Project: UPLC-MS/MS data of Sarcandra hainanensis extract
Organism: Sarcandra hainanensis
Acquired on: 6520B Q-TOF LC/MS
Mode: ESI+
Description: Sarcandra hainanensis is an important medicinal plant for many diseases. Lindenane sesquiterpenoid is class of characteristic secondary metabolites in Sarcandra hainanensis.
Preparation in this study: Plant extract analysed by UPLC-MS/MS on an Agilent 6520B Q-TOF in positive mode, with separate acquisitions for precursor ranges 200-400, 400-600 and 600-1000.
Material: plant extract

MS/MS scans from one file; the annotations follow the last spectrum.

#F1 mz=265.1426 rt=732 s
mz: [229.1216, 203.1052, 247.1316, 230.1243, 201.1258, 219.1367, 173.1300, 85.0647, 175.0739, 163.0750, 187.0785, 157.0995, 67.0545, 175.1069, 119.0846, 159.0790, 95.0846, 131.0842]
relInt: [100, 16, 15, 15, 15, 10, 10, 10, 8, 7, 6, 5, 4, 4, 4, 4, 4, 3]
ann: ["C15H17O2+ loss of 2 H2O", "C13H15O2+ loss of C2H6O2", "C15H19O3+ loss of H2O", null, "C14H17O+ loss of CH2O2 + H2O", "C14H19O2+ loss of CH2O2", "C13H17+ loss of C2H4O4", "C5H9O+ loss of C10H12O3", "C11H11O2+ loss of C4H10O2", "C10H11O2+ loss of C5H10O2", null, "C12H13+ loss of C3H8O4", "C5H7+ loss of C10H14O4", null, "C9H11+ loss of C6H10O4", null, null, null]
#F2 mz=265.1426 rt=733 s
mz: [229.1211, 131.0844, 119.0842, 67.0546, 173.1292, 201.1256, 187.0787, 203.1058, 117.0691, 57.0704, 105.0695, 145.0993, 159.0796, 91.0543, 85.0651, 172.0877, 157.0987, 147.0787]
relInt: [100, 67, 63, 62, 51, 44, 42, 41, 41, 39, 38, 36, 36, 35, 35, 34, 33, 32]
ann: ["C15H17O2+ loss of 2 H2O", null, "C9H11+ loss of C6H10O4", "C5H7+ loss of C10H14O4", null, "C14H17O+ loss of CH2O2 + H2O", null, "C13H15O2+ loss of C2H6O2", "C9H9+ loss of C6H12O4", "C4H9+", "C8H9+ loss of C7H12O4", null, "C11H11O+ loss of C4H10O3", "C7H7+ loss of C8H14O4", "C5H9O+ loss of C10H12O3", null, null, "C10H11O+ loss of C5H10O3"]
#F3 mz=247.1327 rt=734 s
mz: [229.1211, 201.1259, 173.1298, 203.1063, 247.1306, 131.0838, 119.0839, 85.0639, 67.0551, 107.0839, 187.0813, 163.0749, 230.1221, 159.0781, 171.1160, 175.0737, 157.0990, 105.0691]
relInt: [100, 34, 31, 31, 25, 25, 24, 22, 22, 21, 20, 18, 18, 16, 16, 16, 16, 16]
ann: ["C15H17O2+ loss of H2O", "C14H17O+ loss of CH2O2", null, "C13H15O2+ loss of C2H4O", "C15H19O3+ (precursor)", null, "C9H11+ loss of C6H8O3", "C5H9O+ loss of C10H10O2", "C5H7+ loss of C10H12O3", "C8H11+ loss of C7H8O3", null, "C10H11O2+ loss of C5H8O", null, "C11H11O+ loss of C4H8O2", "C13H15+ loss of C2H4O3", "C11H11O2+ loss of C4H8O", "C12H13+ loss of C3H6O3", "C8H9+ loss of C7H10O3"]
#F4 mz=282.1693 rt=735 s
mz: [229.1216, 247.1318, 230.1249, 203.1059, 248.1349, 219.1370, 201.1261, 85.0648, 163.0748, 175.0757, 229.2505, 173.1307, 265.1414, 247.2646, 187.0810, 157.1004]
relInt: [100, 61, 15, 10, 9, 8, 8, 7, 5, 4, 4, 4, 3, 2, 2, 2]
ann: ["C15H17O2+ loss of 2 H2O + NH3", "C15H19O3+ loss of H2O + NH3", null, "C13H15O2+ loss of C2H9NO2", null, "C14H19O2+ loss of CH5NO2", "C14H17O+ loss of CH7NO3", "C5H9O+ loss of C10H15NO3", "C10H11O2+ loss of C5H13NO2", null, null, null, null, null, null, null]
#F5 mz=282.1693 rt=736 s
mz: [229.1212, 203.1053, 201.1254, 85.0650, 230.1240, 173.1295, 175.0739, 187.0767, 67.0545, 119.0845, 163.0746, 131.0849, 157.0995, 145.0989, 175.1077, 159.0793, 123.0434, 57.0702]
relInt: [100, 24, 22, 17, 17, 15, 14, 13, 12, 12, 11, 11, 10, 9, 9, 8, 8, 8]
ann: ["C15H17O2+ loss of 2 H2O + NH3", "C13H15O2+ loss of C2H9NO2", "C14H17O+ loss of CH7NO3", "C5H9O+ loss of C10H15NO3", null, null, null, null, "C5H7+", "C9H11+ loss of C6H13NO4", "C10H11O2+ loss of C5H13NO2", null, "C12H13+ loss of C3H11NO4", null, null, null, "C7H7O2+ loss of C8H17NO2", "C4H9+"]
#F6 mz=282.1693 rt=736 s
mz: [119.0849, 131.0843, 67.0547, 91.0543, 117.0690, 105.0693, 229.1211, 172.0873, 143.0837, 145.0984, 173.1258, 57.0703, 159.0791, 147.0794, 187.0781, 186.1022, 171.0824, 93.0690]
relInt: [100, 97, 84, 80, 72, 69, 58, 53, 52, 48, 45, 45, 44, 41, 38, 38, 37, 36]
ann: ["C9H11+ loss of C6H13NO4", null, "C5H7+", "C7H7+ loss of C8H17NO4", "C9H9+ loss of C6H15NO4", "C8H9+ loss of C7H15NO4", "C15H17O2+ loss of 2 H2O + NH3", null, "C11H11+ loss of C4H13NO4", null, null, "C4H9+", null, "C10H11O+ loss of C5H13NO3", null, null, null, "C7H9+ loss of C8H15NO4"]
#F7 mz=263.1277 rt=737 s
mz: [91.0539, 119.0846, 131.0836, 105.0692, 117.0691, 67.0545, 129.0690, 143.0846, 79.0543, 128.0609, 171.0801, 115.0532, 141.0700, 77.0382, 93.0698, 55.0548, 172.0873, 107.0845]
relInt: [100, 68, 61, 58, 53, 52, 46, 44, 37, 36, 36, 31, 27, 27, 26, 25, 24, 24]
ann: ["C7H7+ loss of C8H12O4", "C9H11+ loss of C6H8O4", null, "C8H9+ loss of C7H10O4", "C9H9+ loss of C6H10O4", "C5H7+ loss of C10H12O4", null, "C11H11+ loss of C4H8O4", "C6H7+ loss of C9H12O4", null, "C12H11O+ loss of C3H8O3", "C9H7+ loss of C6H12O4", "C11H9+ loss of C4H10O4", "C6H5+ loss of C9H14O4", "C7H9+ loss of C8H10O4", "C4H7+", null, "C8H11+ loss of C7H8O4"]
#F8 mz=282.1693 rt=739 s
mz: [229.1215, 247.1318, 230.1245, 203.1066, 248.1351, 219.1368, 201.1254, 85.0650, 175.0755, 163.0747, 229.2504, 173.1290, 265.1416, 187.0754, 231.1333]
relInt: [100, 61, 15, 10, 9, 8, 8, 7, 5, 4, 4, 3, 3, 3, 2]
ann: ["C15H17O2+ loss of 2 H2O + NH3", "C15H19O3+ loss of H2O + NH3", null, "C13H15O2+ loss of C2H9NO2", null, "C14H19O2+ loss of CH5NO2", "C14H17O+ loss of CH7NO3", "C5H9O+ loss of C10H15NO3", null, "C10H11O2+ loss of C5H13NO2", null, null, null, null, null]
#F9 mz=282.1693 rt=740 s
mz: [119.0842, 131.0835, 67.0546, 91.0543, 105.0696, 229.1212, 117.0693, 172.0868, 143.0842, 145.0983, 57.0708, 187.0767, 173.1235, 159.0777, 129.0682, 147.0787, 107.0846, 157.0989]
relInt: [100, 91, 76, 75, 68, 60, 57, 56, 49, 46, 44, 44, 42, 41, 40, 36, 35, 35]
ann: ["C9H11+ loss of C6H13NO4", null, "C5H7+", "C7H7+ loss of C8H17NO4", "C8H9+ loss of C7H15NO4", "C15H17O2+ loss of 2 H2O + NH3", "C9H9+ loss of C6H15NO4", null, "C11H11+ loss of C4H13NO4", null, "C4H9+", null, null, null, null, "C10H11O+ loss of C5H13NO3", "C8H11+ loss of C7H13NO4", "C12H13+ loss of C3H11NO4"]
#F10 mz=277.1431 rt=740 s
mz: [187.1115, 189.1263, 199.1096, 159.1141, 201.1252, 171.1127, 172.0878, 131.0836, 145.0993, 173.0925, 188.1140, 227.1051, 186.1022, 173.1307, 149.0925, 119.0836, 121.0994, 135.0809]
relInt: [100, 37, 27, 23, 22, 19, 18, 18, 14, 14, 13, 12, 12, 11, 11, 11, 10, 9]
ann: ["C13H15O+ loss of C3H6O3", "C13H17O+ loss of C3H4O3", "C14H15O+ loss of C2H6O3", null, "C14H17O+ loss of C2H4O3", null, null, null, null, null, null, "C15H15O2+ loss of CH6O2", null, "C13H17+ loss of C3H4O4", null, "C9H11+ loss of C7H10O4", null, "C9H11O+ loss of C7H10O3"]
#F11 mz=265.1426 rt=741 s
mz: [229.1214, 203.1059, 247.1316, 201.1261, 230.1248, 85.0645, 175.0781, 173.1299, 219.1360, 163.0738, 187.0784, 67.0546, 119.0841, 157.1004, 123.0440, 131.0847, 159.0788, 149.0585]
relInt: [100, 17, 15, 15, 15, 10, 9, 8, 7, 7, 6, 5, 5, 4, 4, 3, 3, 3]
ann: ["C15H17O2+ loss of 2 H2O", "C13H15O2+ loss of C2H6O2", "C15H19O3+ loss of H2O", "C14H17O+ loss of CH2O2 + H2O", null, "C5H9O+ loss of C10H12O3", null, null, "C14H19O2+ loss of CH2O2", "C10H11O2+ loss of C5H10O2", null, "C5H7+ loss of C10H14O4", "C9H11+ loss of C6H10O4", "C12H13+ loss of C3H8O4", "C7H7O2+ loss of C8H14O2", null, null, null]
#F12 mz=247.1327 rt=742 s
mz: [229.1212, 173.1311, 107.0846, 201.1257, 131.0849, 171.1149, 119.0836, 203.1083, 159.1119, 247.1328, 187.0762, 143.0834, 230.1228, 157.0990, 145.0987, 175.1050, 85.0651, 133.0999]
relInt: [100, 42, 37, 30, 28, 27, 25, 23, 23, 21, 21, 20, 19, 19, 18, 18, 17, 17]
ann: ["C15H17O2+ loss of H2O", "C13H17+ loss of C2H2O3", "C8H11+ loss of C7H8O3", "C14H17O+ loss of CH2O2", null, "C13H15+ loss of C2H4O3", "C9H11+ loss of C6H8O3", null, null, "C15H19O3+ (precursor)", "C12H11O2+ loss of C3H8O", "C11H11+ loss of C4H8O3", null, "C12H13+ loss of C3H6O3", null, null, "C5H9O+ loss of C10H10O2", null]
#F13 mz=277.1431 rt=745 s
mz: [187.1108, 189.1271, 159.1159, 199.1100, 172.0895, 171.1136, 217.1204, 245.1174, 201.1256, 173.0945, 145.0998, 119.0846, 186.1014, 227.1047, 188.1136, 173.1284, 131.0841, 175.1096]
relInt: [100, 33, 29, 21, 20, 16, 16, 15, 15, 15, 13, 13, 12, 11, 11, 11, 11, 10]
ann: ["C13H15O+ loss of C3H6O3", "C13H17O+ loss of C3H4O3", "C12H15+ loss of C4H6O4", "C14H15O+ loss of C2H6O3", null, null, "C14H17O2+ loss of C2H4O2", "C15H17O3+ loss of CH4O", "C14H17O+ loss of C2H4O3", "C12H13O+ loss of C4H8O3", null, "C9H11+ loss of C7H10O4", null, "C15H15O2+ loss of CH6O2", null, null, null, "C12H15O+ loss of C4H6O3"]
#F14 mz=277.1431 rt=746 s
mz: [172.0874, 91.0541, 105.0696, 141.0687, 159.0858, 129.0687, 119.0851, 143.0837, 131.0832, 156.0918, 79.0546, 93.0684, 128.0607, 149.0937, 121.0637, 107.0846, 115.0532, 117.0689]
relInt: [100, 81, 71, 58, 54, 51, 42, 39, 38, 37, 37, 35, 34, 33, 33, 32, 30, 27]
ann: [null, "C7H7+ loss of C9H14O4", "C8H9+ loss of C8H12O4", "C11H9+ loss of C5H12O4", null, null, "C9H11+ loss of C7H10O4", "C11H11+ loss of C5H10O4", null, null, "C6H7+ loss of C10H14O4", "C7H9+ loss of C9H12O4", null, null, "C8H9O+ loss of C8H12O3", "C8H11+ loss of C8H10O4", "C9H7+ loss of C7H14O4", "C9H9+ loss of C7H12O4"]
#F15 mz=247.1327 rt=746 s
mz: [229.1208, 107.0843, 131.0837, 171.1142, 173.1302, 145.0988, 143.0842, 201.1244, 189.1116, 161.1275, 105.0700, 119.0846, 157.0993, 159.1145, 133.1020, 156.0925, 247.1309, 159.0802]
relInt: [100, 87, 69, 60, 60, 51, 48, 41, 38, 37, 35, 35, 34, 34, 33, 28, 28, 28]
ann: ["C15H17O2+ loss of H2O", "C8H11+ loss of C7H8O3", null, null, "C13H17+ loss of C2H2O3", null, "C11H11+ loss of C4H8O3", null, null, null, "C8H9+ loss of C7H10O3", "C9H11+ loss of C6H8O3", "C12H13+ loss of C3H6O3", "C12H15+ loss of C3H4O3", null, null, "C15H19O3+ (precursor)", "C11H11O+ loss of C4H8O2"]
#F16 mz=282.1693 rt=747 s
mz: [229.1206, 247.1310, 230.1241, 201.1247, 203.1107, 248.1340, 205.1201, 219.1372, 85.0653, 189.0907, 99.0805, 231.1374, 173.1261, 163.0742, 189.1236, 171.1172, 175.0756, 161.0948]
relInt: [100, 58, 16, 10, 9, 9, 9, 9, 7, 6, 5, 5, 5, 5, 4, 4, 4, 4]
ann: ["C15H17O2+ loss of 2 H2O + NH3", "C15H19O3+ loss of H2O + NH3", null, "C14H17O+ loss of CH7NO3", null, null, "C13H17O2+ loss of C2H7NO2", "C14H19O2+ loss of CH5NO2", "C5H9O+ loss of C10H15NO3", "C12H13O2+ loss of C3H11NO2", "C6H11O+ loss of C9H13NO3", null, null, "C10H11O2+ loss of C5H13NO2", null, "C13H15+ loss of C2H9NO4", null, "C11H13O+ loss of C4H11NO3"]
#F17 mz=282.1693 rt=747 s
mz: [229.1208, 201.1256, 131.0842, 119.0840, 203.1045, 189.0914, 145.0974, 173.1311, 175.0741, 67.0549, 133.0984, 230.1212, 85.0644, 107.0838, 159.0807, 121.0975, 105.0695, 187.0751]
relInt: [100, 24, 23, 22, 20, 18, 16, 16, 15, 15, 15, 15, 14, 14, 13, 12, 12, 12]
ann: ["C15H17O2+ loss of 2 H2O + NH3", "C14H17O+ loss of CH7NO3", null, "C9H11+ loss of C6H13NO4", "C13H15O2+ loss of C2H9NO2", "C12H13O2+ loss of C3H11NO2", null, "C13H17+ loss of C2H7NO4", null, "C5H7+", null, null, "C5H9O+ loss of C10H15NO3", "C8H11+ loss of C7H13NO4", null, null, "C8H9+ loss of C7H15NO4", "C12H11O2+ loss of C3H13NO2"]
#F18 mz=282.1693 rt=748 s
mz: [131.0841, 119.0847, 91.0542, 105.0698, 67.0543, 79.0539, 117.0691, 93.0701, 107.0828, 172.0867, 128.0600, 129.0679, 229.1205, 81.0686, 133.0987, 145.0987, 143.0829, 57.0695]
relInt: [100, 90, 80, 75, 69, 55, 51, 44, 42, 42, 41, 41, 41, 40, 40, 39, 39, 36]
ann: [null, "C9H11+ loss of C6H13NO4", "C7H7+ loss of C8H17NO4", "C8H9+ loss of C7H15NO4", "C5H7+", "C6H7+", "C9H9+ loss of C6H15NO4", "C7H9+ loss of C8H15NO4", null, null, null, null, "C15H17O2+ loss of 2 H2O + NH3", "C6H9+", null, null, null, "C4H9+"]
#F19 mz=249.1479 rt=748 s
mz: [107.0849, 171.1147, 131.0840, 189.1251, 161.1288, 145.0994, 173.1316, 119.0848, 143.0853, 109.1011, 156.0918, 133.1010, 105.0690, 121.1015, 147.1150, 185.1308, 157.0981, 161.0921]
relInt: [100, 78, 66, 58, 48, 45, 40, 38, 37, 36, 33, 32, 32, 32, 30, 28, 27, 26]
ann: ["C8H11+ loss of C7H10O3", "C13H15+ loss of C2H6O3", null, "C13H17O+ loss of C2H4O2", null, null, "C13H17+ loss of C2H4O3", "C9H11+ loss of C6H10O3", "C11H11+ loss of C4H10O3", "C8H13+ loss of C7H8O3", null, null, "C8H9+ loss of C7H12O3", null, "C11H15+ loss of C4H6O3", "C14H17+ loss of CH2O2 + H2O", null, null]
#F20 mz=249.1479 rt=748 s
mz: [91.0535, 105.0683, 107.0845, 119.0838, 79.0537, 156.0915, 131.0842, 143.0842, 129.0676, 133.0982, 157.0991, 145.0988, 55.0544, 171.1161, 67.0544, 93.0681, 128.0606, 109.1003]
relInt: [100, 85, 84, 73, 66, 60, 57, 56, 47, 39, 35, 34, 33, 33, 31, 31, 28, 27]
ann: ["C7H7+ loss of C8H14O3", "C8H9+ loss of C7H12O3", "C8H11+ loss of C7H10O3", "C9H11+ loss of C6H10O3", "C6H7+ loss of C9H14O3", null, null, "C11H11+ loss of C4H10O3", null, null, "C12H13+ loss of C3H8O3", null, "C4H7+ loss of C11H14O3", "C13H15+ loss of C2H6O3", "C5H7+ loss of C10H14O3", "C7H9+ loss of C8H12O3", null, "C8H13+ loss of C7H8O3"]

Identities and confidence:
F1 (265.1426): Ion formula C15H21O4+; adduct and structure open.
F2 (265.1426): Ion C15H21O4+, likely [M+H]+ of C15H20O4; structure open.
F3 (247.1327): Ion formula C15H19O3+; adduct and structure open. Co-elutes with F4, which gives this ion as a fragment: possibly formed in the source.
F4 (282.1693): Ion C15H24NO4+, likely [M+NH4]+ of C15H20O4; structure open.
F5 (282.1693): Ion C15H24NO4+, likely [M+NH4]+ of C15H20O4; structure open. Class: Prenol lipids.
F6 (282.1693): Ion C15H24NO4+, likely [M+NH4]+ of C15H20O4; structure open.
F7 (263.1277): Ion C15H19O4+, likely [M+H]+ of C15H18O4; structure open.
F8 (282.1693): Ion C15H24NO4+, likely [M+NH4]+ of C15H20O4; structure open.
F9 (282.1693): Ion C15H24NO4+, likely [M+NH4]+ of C15H20O4; structure open.
F10 (277.1431): Ion formula C16H21O4+; adduct and structure open.
F11 (265.1426): Ion formula C15H21O4+; adduct and structure open.
F12 (247.1327): Ion formula C15H19O3+; adduct and structure open. Possibly an in-source product of F8.
F13 (277.1431): Ion formula C16H21O4+; adduct and structure open.
F14 (277.1431): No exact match. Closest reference: a known compound, C=C1C(=O)OC2C1CCC(C)C(CCC(=O)O)C2(C)O ([M+H-2H2O]+ 247.1329), shifted by +30.0106 (+CH2O). Ion formula C16H21O4+. Treat the relationship as a lead only.
F15 (247.1327): Ion formula C15H19O3+; adduct and structure open.
F16 (282.1693): Ion C15H24NO4+, likely [M+NH4]+ of C15H20O4; structure open.
F17 (282.1693): Ion C15H24NO4+, likely [M+NH4]+ of C15H20O4; structure open.
F18 (282.1693): Ion formula C15H24NO4+; adduct and structure open. Class: Prenol lipids.
F19 (249.1479): Ion formula C15H21O3+; adduct and structure open.
F20 (249.1479): Ion C15H21O3+, likely [M+H]+ of C15H20O3; structure open.
